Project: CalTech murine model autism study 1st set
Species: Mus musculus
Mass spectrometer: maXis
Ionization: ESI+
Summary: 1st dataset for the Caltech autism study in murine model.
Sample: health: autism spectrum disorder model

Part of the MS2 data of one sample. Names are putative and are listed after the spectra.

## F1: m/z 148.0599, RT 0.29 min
strong (>30%): 84.044 [C4H6NO+ (loss of CH2O2 + H2O)] 130.050 [C5H8NO3+ (loss of H2O)] 148.060 [C5H10NO4+ precursor]
medium (5-30%): 84.081 102.054 [C4H8NO2+ (loss of CH2O2)]
weak (<5%): 75.028 85.047 88.039 89.036 101.072 102.089 104.051 130.087 131.011 131.049 133.028 146.104
## F2: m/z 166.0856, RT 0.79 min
strong (>30%): 120.080 [C8H10N+ (loss of CH2O2)] 166.087 [C9H12NO2+ precursor]
medium (5-30%): 84.959 121.084 149.057
weak (<5%): 85.963 103.054 [C8H7+ (loss of CH5NO2)] 107.047 118.058 120.041 120.981 125.984 126.034 130.966 131.049 [C9H7O+ (loss of H2O + NH3)] 143.997 146.940 149.000 151.032 162.007
## F3: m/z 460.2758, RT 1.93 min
strong (>30%): 214.155 [C10H20N3O2+] 242.149 [C11H20N3O3+] 460.276 [C20H38N5O7+ precursor]
medium (5-30%): 86.096 [C5H12N+] 129.065 [C5H9N2O2+] 169.132 [C9H17N2O+] 196.144 [C10H18N3O+] 197.128 [C10H17N2O2+] 219.131 224.138 [C11H18N3O2+] 338.207 [C17H28N3O4+] 355.233 [C17H31N4O4+] 442.264 [C20H36N5O6+ (loss of H2O)] 443.252
weak (<5%): 152.107 [C9H14NO+] 215.136 215.159 225.120 243.150 310.211 [C16H28N3O3+] 458.228 458.752
## F4: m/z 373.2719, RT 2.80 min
strong (>30%): 355.262 [C24H35O2+ (loss of H2O)] 373.271 [C24H37O3+ precursor]
medium (5-30%): 97.064 [C6H9O+] 119.086 159.112 161.133 [C12H17+] 173.131 [C13H17+] 201.164 [C15H21+] 202.989 247.161 253.200 261.187 274.192 276.091 296.132 320.736 353.261 355.228 356.271 [C24H36O2+•] 360.223 371.209 371.247
## F5: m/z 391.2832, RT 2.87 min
strong (>30%): 355.263 [C24H35O2+ (loss of 2 H2O)] 373.273 [C24H37O3+ (loss of H2O)]
medium (5-30%): 135.117 [C10H15+] 147.116 [C11H15+] 159.115 [C12H15+] 161.132 [C12H17+] 173.131 [C13H17+] 195.137 [C12H19O2+] 337.252 [C24H33O+ (loss of 3 H2O)] 356.266 374.277 391.283 [C24H39O4+ precursor]
weak (<5%): 109.102 121.099 131.084 145.100 [C11H13+] 149.132 [C11H17+] 193.121 [C12H17O2+] 207.137 [C13H19O2+] 213.161 [C16H21+] 343.265 357.265
## F6: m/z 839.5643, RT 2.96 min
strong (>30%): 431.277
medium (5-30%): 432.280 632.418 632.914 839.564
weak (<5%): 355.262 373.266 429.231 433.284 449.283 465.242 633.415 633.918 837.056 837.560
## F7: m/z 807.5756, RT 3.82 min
strong (>30%): 415.281 416.284
medium (5-30%): 184.074 357.276 413.262 [C24H38NaO4+] 433.294 [C26H41O5+] 434.294 437.193 608.413 608.920 805.541 807.580 [C48H80NaO8+ precursor]
weak (<5%): 358.281 447.261 449.250 454.255 456.309 594.772 605.545 613.829 744.879 767.651
## F8: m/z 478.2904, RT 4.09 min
strong (>30%): 337.275 478.294 [C23H45NO7P+ precursor]
medium (5-30%): 79.028 104.107 [C5H14NO+] 111.072 130.961 155.006 184.070 189.163 [C14H21+] 216.059 237.933 246.005 302.685 306.279 [C20H36NO+] 338.275 339.258 339.290 [C21H39O3+] 389.147 427.701 460.276 461.234 476.381
## F9: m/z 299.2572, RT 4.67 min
strong (>30%): 83.085 [C6H11+] 95.085 [C7H11+] 97.101 [C7H13+] 111.117 [C8H15+] 263.240 281.248 [C18H33O2+ (loss of H2O)]
medium (5-30%): 81.070 [C6H9+] 109.100 [C8H13+] 111.081 [C7H11O+] 119.086 121.100 [C9H13+] 123.079 [C8H11O+] 123.118 125.132 [C9H17+] 133.106 135.115 [C10H15+] 139.147 [C10H19+] 149.131 [C11H17+] 151.112 [C10H15O+] 157.117 245.226 [C18H29+ (loss of 3 H2O)] 277.150
## F10: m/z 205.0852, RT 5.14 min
strong (>30%): 149.022 [C8H5O3+ (loss of C4H8)]
medium (5-30%): 131.005 134.975 150.025 162.000 182.986 186.206 192.111
weak (<5%): 140.035 147.968 152.997 165.101 167.035 180.978 181.948 187.007 198.995
## F11: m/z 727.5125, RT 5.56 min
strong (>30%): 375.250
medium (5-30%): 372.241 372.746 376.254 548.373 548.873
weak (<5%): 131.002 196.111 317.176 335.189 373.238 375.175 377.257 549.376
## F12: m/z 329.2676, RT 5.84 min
strong (>30%): 219.209 [C16H27+] 237.221 [C16H29O+ (loss of C3H8O3)] 311.257 [C19H35O3+ (loss of H2O)]
medium (5-30%): 81.071 83.086 85.101 [C6H13+] 95.086 [C7H11+] 97.101 [C7H13+] 115.110 119.082 121.101 [C9H13+] 123.114 135.117 [C10H15+] 137.130 139.112 [C9H15O+] 149.133 [C11H17+] 220.216 238.221 255.229 [C16H31O2+ (loss of C3H6O2)] 312.260 329.265 [C19H37O4+ precursor]
weak (<5%): 163.143
## F13: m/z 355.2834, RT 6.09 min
strong (>30%): 245.226 [C18H29+] 263.236 [C18H31O+ (loss of C3H8O3)] 337.271 [C21H37O3+ (loss of H2O)]
medium (5-30%): 81.070 [C6H9+] 83.085 [C6H11+] 95.086 [C7H11+] 109.101 [C8H13+] 121.101 [C9H13+] 123.116 [C9H15+] 133.101 [C10H13+] 137.132 [C10H17+] 147.116 [C11H15+] 149.132 [C11H17+] 163.148 [C12H19+] 165.163 [C12H21+] 179.179 [C13H23+] 246.229 264.239 338.276 355.283 [C21H39O4+ precursor]
weak (<5%): 161.132 [C12H17+] 175.148 [C13H19+]
## F14: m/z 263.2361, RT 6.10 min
strong (>30%): 263.236 [C18H31O+ precursor]
medium (5-30%): 81.070 [C6H9+] 123.117 [C9H15+] 137.132 [C10H17+] 147.117 [C11H15+] 245.224 [C18H29+ (loss of H2O)] 246.226
weak (<5%): 79.054 [C6H7+] 83.087 95.085 [C7H11+] 96.088 97.066 99.077 109.100 [C8H13+] 110.105 121.100 [C9H13+] 135.116 [C10H15+] 149.133 [C11H17+] 161.131 163.145 165.156 175.149
## F15: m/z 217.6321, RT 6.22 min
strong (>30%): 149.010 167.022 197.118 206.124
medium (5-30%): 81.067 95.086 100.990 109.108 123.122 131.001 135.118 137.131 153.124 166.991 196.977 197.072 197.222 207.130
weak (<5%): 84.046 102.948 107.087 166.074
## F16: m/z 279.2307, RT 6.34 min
strong (>30%): 279.230 [C18H31O2+ precursor]
medium (5-30%): 81.070 [C6H9+] 95.086 [C7H11+] 109.100 [C8H13+] 123.116 [C9H15+] 124.120 137.132 [C10H17+] 149.023 151.146 243.213 261.223
weak (<5%): 83.086 [C6H11+] 93.070 [C7H9+] 137.095 [C9H13O+] 147.120 159.115 169.120 179.141 [C12H19O+] 181.120 187.146 209.150 219.053
## F17: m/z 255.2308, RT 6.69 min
strong (>30%): 135.116 [C10H15+] 219.210 [C16H27+ (loss of 2 H2O)] 237.222 [C16H29O+ (loss of H2O)] 255.230 [C16H31O2+ precursor]
medium (5-30%): 81.070 [C6H9+] 83.085 [C6H11+] 107.086 [C8H11+] 109.102 [C8H13+] 115.077 121.100 [C9H13+] 125.096 [C8H13O+] 125.130 139.110 [C9H15O+] 143.104 149.129 153.127 [C10H17O+] 157.120 163.150 167.141 171.137 [C10H19O2+ (loss of C6H12)] 181.160 238.224
## F18: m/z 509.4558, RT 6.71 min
strong (>30%): 219.209 [C16H27+] 237.221 [C16H29O+] 255.231 [C16H31O2+] 473.434 [C32H57O2+ (loss of 2 H2O)]
medium (5-30%): 85.102 95.085 [C7H11+] 97.102 [C7H13+] 121.100 [C9H13+] 123.117 125.095 [C8H13O+] 129.088 135.117 [C10H15+] 136.124 139.113 143.106 [C8H15O2+] 153.127 [C10H17O+] 171.138 [C10H19O2+] 220.213 238.226 256.232 491.444 [C32H59O3+ (loss of H2O)] 492.446
## F19: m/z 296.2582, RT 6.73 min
strong (>30%): 219.210 [C16H27+ (loss of C2H7NO2)] 237.220 [C16H29O+ (loss of C2H5NO)] 255.231 [C16H31O2+ (loss of C2H3N)]
medium (5-30%): 83.043 85.101 [C6H13+] 95.087 97.103 109.100 111.114 129.097 139.113 143.105 [C8H15O2+] 149.133 [C11H17+] 153.126 [C10H17O+] 163.040 164.152 195.218 238.221 241.114 254.863 256.233 272.931
## F20: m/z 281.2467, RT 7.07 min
strong (>30%): 83.085 [C6H11+] 95.084 [C7H11+] 97.101 [C7H13+] 111.115 245.224 [C18H29+ (loss of 2 H2O)] 263.235 [C18H31O+ (loss of H2O)] 281.248 [C18H33O2+ precursor]
medium (5-30%): 81.070 [C6H9+] 119.085 [C9H11+] 123.117 125.129 135.115 [C10H15+] 149.133 [C11H17+] 151.108 163.148 [C12H19+] 169.122 [C10H17O2+] 175.144 179.143 [C12H19O+] 189.164 211.169 [C13H23O2+ (loss of C5H10)] 221.226 [C16H29+ (loss of C2H4O2)] 264.234

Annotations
F1 (148.0599): Composition C5H10NO4+; not identified further.
F2 (166.0856): Phenylalanine, C9H11NO2, [M+H]+, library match (level 2). SMILES NC(Cc1ccccc1)C(=O)O
F3 (460.2758): C20H38N5O7+; most likely C20H37N5O7 as [M+H]+. No structure assigned. Confidence 0.99.
F4 (373.2719): Composition C24H37O3+; not identified further. Class: Steroids and steroid derivatives.
F5 (391.2832): Composition C24H39O4+; not identified further. Class: Steroids and steroid derivatives. Confidence 1.00.
F6 (839.5643): Composition C48H80NaO10+; not identified further. Class: Steroids and steroid derivatives. Confidence 1.00.
F7 (807.5756): Composition C48H80NaO8+; not identified further. Confidence 0.97.
F8 (478.2904): Composition C23H45NO7P+; not identified further. Class: Glycerophospholipids.
F9 (299.2572): Composition C18H35O3+; not identified further.
F10 (205.0852): Composition C12H13O3+; not identified further.
Structure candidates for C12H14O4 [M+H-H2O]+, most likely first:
  Diethyl phthalate, CCOC(=O)c1ccccc1C(=O)OCC (0.19)
  none of these (0.81)
F11 (727.5125): Composition C42H72NaO8+; not identified further. Confidence 0.96.
F12 (329.2676): Composition C19H37O4+; not identified further. Confidence 1.00.
F13 (355.2834): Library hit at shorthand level: MG 18:2 | C21H38O4 | [M+H]+. The chain is known only by its carbons and double bonds.
F14 (263.2361): Composition C18H31O+; not identified further. May be an in-source fragment. Co-elutes with F13, which gives this ion as a fragment: possibly formed in the source.
F15 (217.6321): No confident match or formula.
F16 (279.2307): Composition C18H31O2+; not identified further.
F17 (255.2308): Composition C16H31O2+; not identified further. Possibly an in-source product of F19.
F18 (509.4558): Composition C32H61O4+; not identified further. Confidence 1.00.
F19 (296.2582): Composition C18H34NO2+; not identified further. This ion alone may not settle the call.
F20 (281.2467): Composition C18H33O2+; not identified further. Confidence 1.00.
